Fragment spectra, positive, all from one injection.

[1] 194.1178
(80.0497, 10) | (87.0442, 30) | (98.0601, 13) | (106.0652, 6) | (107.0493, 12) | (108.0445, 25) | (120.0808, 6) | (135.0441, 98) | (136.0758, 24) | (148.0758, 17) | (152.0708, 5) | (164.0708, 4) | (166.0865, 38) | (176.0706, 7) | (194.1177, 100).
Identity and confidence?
C11H16NO2+; most likely C11H15NO2 as [M+H]+. No structure assigned. Eluted at 7.4 min.
Ranked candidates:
  isoproterenol, CC(C)NCC(O)c1ccc(O)c(O)c1 as [M+H-H2O]+ (5%)
  2-phenyl-2-(propylamino)acetic acid, CCCNC(C(=O)O)c1ccccc1 as [M+H]+ (5%)
  2-phenyl-2-(propan-2-ylamino)acetic acid, CC(C)NC(C(=O)O)c1ccccc1 as [M+H]+ (3%)
  something else (87%)

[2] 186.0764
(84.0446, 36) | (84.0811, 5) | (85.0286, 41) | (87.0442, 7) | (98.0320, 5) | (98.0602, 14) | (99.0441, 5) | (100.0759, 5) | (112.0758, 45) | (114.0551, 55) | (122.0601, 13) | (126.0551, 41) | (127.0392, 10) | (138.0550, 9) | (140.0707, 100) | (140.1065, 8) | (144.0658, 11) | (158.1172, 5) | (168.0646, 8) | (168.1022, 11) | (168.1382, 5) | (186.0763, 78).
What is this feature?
The ion is C8H12NO4+. Eluted at 7.4 min.

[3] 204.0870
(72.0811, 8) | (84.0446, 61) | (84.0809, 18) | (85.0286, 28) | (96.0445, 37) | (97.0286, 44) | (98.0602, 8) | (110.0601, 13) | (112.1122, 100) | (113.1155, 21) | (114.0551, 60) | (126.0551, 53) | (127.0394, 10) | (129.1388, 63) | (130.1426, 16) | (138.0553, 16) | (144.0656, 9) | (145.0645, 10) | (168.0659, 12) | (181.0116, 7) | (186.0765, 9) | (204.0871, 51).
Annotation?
Fragments: 114.0551 C5H8NO2+, 84.0446 C4H6NO+. The ion is C8H14NO5+. Eluted at 7.5 min.

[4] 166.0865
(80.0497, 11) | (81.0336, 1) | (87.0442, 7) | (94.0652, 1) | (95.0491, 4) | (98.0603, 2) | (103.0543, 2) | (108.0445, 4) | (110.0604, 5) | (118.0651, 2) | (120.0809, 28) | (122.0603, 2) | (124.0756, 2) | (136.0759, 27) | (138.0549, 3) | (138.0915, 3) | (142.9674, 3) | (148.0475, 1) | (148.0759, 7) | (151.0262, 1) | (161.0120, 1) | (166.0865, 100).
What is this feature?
The ion is C9H12NO2+. Eluted at 7.4 min.

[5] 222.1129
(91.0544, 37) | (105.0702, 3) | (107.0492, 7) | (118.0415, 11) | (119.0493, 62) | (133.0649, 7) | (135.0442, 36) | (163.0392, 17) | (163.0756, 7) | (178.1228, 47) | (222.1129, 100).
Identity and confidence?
Main product ions: 178.1228 C11H16NO+, 119.0493 C8H7O+. The ion is C12H16NO3+. Eluted at 7.5 min.

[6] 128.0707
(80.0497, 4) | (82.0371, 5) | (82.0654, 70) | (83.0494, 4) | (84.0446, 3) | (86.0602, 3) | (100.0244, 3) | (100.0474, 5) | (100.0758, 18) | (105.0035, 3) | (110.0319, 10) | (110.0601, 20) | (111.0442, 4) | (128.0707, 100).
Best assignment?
The ion is C6H10NO2+. Eluted at 7.4 min.

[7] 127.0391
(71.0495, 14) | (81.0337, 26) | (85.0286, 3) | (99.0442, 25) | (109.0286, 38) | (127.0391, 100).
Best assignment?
Assigned ions: 109.0286 C6H5O2+, 99.0442 C5H7O2+, 81.0337 C5H5O+, 71.0495 C4H7O+. The ion is C6H7O3+. Eluted at 7.4 min.

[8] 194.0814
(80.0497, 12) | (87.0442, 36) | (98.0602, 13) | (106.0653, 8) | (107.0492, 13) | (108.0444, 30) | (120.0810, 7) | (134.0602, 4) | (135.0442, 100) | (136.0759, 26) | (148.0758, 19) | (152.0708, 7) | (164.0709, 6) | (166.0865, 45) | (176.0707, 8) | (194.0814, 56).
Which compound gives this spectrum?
Fragment formulas: 166.0865 C9H12NO2+, 135.0442 C8H7O2+, 87.0442 C4H7O2+. The ion is C10H12NO3+. Eluted at 7.5 min.

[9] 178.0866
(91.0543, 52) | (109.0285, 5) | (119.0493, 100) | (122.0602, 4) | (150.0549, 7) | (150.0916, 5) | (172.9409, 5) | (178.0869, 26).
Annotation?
The ion is C10H12NO2+. Eluted at 7.4 min.

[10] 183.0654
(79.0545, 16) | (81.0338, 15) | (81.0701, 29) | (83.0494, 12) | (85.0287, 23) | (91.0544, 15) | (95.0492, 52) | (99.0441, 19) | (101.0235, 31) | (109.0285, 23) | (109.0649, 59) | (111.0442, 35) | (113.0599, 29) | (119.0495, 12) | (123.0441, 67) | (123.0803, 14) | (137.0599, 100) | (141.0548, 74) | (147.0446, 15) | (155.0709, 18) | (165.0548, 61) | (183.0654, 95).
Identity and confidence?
The ion is C9H11O4+. Eluted at 7.5 min.

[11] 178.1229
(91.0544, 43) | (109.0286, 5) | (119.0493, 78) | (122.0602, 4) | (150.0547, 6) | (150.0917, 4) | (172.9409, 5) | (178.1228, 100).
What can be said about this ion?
Fragments: 150.0917 C9H12NO+, 122.0602 C7H8NO+, 119.0493 C8H7O+, 91.0544 C7H7+. The ion is C11H16NO+. Eluted at 7.5 min.

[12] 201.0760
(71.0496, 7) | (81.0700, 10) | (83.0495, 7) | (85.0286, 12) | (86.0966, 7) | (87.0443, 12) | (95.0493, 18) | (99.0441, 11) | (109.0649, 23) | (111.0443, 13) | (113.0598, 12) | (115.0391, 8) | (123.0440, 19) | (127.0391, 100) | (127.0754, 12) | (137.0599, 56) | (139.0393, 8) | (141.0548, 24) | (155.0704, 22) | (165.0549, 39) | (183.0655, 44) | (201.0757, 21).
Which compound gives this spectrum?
The ion is C9H13O5+. Eluted at 7.4 min.

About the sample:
Mass spectrometer: Q Exactive
Run details: method: Scherzo column, positive ESI, Q Exactive; run type: pooled QC
Project: Tomato Endophyte Positive Mode
